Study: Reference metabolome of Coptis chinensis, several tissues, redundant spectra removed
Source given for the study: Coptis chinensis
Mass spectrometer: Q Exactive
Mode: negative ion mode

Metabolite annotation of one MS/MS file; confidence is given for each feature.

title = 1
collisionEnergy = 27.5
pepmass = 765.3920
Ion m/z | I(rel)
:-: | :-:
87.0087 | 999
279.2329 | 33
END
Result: Unknown.

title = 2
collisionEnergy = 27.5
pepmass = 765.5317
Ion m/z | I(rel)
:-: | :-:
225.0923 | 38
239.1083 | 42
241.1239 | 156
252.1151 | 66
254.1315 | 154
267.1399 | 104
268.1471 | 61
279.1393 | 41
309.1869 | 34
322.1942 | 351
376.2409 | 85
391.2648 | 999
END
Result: No annotation.

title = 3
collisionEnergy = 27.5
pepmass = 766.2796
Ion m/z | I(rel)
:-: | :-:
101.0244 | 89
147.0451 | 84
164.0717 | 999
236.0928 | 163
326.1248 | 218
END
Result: Unassigned.

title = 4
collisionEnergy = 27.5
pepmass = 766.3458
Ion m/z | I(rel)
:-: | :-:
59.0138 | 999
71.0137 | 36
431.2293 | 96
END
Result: No confident match or formula.

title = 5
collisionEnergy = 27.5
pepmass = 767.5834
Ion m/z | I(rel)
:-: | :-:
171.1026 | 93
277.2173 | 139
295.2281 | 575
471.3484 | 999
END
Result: No annotation.

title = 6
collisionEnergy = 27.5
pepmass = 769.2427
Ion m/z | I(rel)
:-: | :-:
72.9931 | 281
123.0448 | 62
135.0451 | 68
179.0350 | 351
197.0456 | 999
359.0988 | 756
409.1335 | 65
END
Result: No confident match or formula.

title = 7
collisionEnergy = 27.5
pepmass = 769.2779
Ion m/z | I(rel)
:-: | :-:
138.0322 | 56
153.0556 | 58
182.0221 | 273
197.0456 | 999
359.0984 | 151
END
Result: Unknown.

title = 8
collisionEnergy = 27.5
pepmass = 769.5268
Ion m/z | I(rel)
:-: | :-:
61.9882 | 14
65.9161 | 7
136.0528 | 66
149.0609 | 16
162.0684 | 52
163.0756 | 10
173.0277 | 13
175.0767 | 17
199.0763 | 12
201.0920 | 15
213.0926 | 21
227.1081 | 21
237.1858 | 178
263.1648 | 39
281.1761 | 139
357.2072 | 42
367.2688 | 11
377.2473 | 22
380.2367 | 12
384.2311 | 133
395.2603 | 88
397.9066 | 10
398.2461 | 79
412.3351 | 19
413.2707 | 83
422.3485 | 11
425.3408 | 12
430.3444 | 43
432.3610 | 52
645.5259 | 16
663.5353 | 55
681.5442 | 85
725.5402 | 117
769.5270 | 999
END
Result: Unknown.

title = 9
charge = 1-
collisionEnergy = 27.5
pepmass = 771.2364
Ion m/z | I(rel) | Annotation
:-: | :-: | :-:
59.0139 | 188 | C2H3O2-
71.0138 | 129 | C3H3O2-
85.0295 | 163 | C4H5O2-
89.0244 | 154 | C3H5O3-
101.0241 | 53 | C4H5O3-
113.0247 | 52 | C5H5O3-
119.0351 | 38 | 
149.0253 | 37 | 
164.0480 | 436 | C9H8O3-•
179.0721 | 230 | C10H11O3-
190.0269 | 194 | C10H6O4-•
191.0199 | 59 | C6H7O7-
191.0357 | 36 | 
205.0508 | 785 | C11H9O4-
206.0593 | 213 | C11H10O4-•
208.0378 | 121 | C10H8O5-•
221.0820 | 458 | C12H13O4-
223.0612 | 969 | C11H11O5-
237.0775 | 44 | C12H13O5-
247.0615 | 55 | C13H11O5-
250.0485 | 42 | 
265.0721 | 999 | C13H13O6-
295.0821 | 296 | C14H15O7-
325.0932 | 515 | C15H17O8-
385.1148 | 848 | C17H21O10-
427.1041 | 33 | 
429.1151 | 32 | 
705.6347 | 36 | 
END
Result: Composition C34H43O20-; not identified further. Likely class: Cinnamic acids and derivatives.

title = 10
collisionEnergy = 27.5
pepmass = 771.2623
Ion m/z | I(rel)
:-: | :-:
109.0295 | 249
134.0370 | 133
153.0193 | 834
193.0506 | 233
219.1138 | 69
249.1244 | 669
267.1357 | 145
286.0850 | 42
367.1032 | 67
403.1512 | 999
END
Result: Unassigned.

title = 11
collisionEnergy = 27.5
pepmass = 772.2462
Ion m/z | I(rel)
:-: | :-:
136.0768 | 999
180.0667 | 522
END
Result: No annotation.

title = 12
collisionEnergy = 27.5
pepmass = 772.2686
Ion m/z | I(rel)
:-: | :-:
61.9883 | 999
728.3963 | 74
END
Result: Not annotated.

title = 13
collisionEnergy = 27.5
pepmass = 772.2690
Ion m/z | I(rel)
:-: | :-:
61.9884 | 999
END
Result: Unassigned.

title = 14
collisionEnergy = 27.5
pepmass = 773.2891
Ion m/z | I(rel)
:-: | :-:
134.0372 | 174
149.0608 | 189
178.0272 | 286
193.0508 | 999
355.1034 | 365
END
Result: Unassigned.

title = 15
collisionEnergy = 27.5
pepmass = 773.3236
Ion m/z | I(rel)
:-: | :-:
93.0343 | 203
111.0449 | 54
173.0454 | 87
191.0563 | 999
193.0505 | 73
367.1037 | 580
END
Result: Unassigned.

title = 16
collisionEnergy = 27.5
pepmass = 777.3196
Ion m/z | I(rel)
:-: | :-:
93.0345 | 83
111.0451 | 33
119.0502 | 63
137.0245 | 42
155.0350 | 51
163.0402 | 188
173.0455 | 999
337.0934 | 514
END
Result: Not annotated.

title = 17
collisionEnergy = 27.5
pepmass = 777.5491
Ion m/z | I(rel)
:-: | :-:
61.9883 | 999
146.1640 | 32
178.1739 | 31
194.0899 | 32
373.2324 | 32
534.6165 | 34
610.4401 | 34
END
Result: No annotation.

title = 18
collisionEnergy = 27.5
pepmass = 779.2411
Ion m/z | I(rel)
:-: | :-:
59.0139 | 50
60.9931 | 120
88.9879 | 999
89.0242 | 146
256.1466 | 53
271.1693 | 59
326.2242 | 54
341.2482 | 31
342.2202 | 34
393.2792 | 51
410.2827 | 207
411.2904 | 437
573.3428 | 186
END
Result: Unknown.
